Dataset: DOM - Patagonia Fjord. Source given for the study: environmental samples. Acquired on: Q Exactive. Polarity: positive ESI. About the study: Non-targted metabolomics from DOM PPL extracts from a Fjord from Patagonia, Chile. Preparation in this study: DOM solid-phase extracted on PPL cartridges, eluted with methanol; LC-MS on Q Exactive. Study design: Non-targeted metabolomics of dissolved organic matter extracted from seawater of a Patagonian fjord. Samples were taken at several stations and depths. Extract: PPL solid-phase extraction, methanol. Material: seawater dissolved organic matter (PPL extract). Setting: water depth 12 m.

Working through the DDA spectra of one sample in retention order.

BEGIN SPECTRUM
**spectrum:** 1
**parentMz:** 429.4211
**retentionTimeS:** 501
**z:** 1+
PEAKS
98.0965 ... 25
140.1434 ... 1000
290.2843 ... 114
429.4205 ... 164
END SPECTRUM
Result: The ion is C29H53N2+.
Peak formulas, by exact mass: 140.1434 = C9H18N+; 290.2843 = C20H36N+; 429.4205 = precursor

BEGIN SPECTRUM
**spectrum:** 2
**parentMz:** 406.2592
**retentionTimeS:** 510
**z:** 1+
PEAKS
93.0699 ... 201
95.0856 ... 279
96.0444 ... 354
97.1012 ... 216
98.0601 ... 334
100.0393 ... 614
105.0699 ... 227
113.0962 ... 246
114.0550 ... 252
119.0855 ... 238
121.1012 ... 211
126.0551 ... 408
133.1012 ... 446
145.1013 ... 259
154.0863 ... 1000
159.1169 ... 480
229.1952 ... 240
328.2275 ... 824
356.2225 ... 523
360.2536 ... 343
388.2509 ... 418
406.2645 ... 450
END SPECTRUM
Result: The ion is C23H36NO5+.
Peak formulas, by exact mass: 93.0699 = C7H9+; 95.0856 = C7H11+; 96.0444 = C5H6NO+; 97.1012 = C7H13+; 98.0601 = C5H8NO+; 100.0393 = C4H6NO2+; 105.0699 = C8H9+; 113.0962 = C7H13O+; 114.0550 = C5H8NO2+; 119.0855 = C9H11+; 126.0551 = C6H8NO2+; 145.1013 = C11H13+; 154.0863 = C8H12NO2+; 159.1169 = C12H15+; 229.1952 = C17H25+; 328.2275 = C21H30NO2+ loss of C2H6O3; 356.2225 = C22H30NO3+ loss of CH6O2; 360.2536 = C22H34NO3+ loss of CH2O2

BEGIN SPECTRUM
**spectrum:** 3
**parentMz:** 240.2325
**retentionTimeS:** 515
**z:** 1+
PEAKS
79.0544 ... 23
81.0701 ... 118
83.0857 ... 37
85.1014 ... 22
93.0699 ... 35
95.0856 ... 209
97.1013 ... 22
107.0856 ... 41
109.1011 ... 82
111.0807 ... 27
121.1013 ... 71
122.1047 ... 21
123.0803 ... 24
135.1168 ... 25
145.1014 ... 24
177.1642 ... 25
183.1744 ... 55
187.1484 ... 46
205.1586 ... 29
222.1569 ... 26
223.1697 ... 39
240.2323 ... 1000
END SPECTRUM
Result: The ion is C15H30NO+.
Peak formulas, by exact mass: 79.0544 = C6H7+; 81.0701 = C6H9+; 83.0857 = C6H11+; 85.1014 = C6H13+; 93.0699 = C7H9+; 95.0856 = C7H11+; 97.1013 = C7H13+; 107.0856 = C8H11+; 109.1011 = C8H13+; 111.0807 = C7H11O+; 177.1642 = C13H21+ loss of C2H9NO; 183.1744 = C12H23O+ loss of C3H7N; 240.2323 = precursor

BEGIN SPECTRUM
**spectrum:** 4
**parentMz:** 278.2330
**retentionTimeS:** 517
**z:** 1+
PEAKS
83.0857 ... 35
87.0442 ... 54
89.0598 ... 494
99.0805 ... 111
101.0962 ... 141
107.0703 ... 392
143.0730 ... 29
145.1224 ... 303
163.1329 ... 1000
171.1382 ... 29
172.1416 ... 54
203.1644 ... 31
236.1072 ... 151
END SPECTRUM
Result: Ion C14H32NO4+, likely [M+NH4]+ of C14H28O4; structure open. Class: Organooxygen compounds.
Peak formulas, by exact mass: 87.0442 = C4H7O2+; 99.0805 = C6H11O+; 101.0962 = C6H13O+; 107.0703 = C4H11O3+; 145.1224 = C8H17O2+; 163.1329 = C8H19O3+

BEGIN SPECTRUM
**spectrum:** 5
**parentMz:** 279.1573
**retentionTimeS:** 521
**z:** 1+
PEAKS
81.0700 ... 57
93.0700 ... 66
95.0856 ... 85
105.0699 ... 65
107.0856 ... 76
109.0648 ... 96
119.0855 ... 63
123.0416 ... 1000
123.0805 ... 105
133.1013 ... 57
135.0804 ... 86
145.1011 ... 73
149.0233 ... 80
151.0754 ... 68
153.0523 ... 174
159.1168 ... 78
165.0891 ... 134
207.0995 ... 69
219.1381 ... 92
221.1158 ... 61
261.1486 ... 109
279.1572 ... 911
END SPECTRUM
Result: Ion C14H24NaO4+, likely [M+Na]+ of C14H24O4; structure open. This ion alone may not settle the call.
Peak formulas, by exact mass: 81.0700 = C6H9+; 93.0700 = C7H9+; 95.0856 = C7H11+; 105.0699 = C8H9+; 107.0856 = C8H11+; 109.0648 = C7H9O+; 119.0855 = C9H11+; 123.0416 = C5H8NaO2+; 145.1011 = C11H13+; 151.0754 = C9H11O2+; 153.0523 = C6H10NaO3+; 159.1168 = C12H15+; 165.0891 = C8H14NaO2+; 207.0995 = C10H16NaO3+ loss of C4H8O; 219.1381 = C14H19O2+ loss of H5NaO2; 221.1158 = C11H18NaO3+ loss of C3H6O; 279.1572 = precursor

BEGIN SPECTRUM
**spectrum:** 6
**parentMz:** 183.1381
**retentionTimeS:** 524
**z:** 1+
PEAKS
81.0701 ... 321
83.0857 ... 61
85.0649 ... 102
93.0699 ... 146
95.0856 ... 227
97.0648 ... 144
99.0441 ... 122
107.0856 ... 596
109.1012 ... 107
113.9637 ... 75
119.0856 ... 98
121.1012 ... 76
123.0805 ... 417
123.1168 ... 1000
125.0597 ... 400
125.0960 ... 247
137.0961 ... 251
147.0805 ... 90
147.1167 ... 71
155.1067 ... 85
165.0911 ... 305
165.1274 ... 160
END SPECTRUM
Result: Ion C11H19O2+, likely [M+H]+ of C11H18O2; structure open.
Peak formulas, by exact mass: 81.0701 = C6H9+; 83.0857 = C6H11+; 85.0649 = C5H9O+ loss of C6H10O; 93.0699 = C7H9+ loss of C4H10O2; 95.0856 = C7H11+ loss of C4H8O2; 97.0648 = C6H9O+ loss of C5H10O; 99.0441 = C5H7O2+ loss of C6H12; 107.0856 = C8H11+ loss of C3H8O2; 109.1012 = C8H13+ loss of C3H6O2; 119.0856 = C9H11+ loss of C2H8O2; 123.1168 = C9H15+ loss of C2H4O2; 125.0597 = C7H9O2+ loss of C4H10; 125.0960 = C8H13O+ loss of C3H6O; 137.0961 = C9H13O+ loss of C2H6O; 147.1167 = C11H15+ loss of 2 H2O; 155.1067 = C9H15O2+ loss of C2H4; 165.1274 = C11H17O+ loss of H2O

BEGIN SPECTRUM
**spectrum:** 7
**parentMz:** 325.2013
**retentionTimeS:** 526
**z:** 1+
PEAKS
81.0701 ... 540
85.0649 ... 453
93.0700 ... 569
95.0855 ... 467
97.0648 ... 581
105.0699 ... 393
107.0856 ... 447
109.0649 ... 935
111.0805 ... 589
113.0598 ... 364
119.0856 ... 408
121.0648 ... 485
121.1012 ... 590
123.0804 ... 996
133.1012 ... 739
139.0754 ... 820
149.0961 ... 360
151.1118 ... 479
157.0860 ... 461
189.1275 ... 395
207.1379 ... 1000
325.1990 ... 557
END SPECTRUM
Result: Unknown.

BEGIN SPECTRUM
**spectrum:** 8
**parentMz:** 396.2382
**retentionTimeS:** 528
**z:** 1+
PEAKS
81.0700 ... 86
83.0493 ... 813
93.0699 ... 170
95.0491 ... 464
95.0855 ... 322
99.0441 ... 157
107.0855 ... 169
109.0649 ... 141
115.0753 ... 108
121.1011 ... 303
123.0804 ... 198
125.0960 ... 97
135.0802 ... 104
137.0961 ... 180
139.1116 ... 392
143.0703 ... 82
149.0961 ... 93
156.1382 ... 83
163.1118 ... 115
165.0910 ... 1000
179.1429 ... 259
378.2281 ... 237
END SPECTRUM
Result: The ion is C21H34NO6+.
Peak formulas, by exact mass: 81.0700 = C6H9+; 83.0493 = C5H7O+; 93.0699 = C7H9+; 95.0491 = C6H7O+; 95.0855 = C7H11+; 99.0441 = C5H7O2+; 107.0855 = C8H11+; 109.0649 = C7H9O+; 115.0753 = C6H11O2+; 125.0960 = C8H13O+; 137.0961 = C9H13O+; 139.1116 = C9H15O+; 143.0703 = C7H11O3+; 149.0961 = C10H13O+; 156.1382 = C9H18NO+; 163.1118 = C11H15O+; 165.0910 = C10H13O2+; 179.1429 = C12H19O+; 378.2281 = C21H32NO5+ loss of H2O
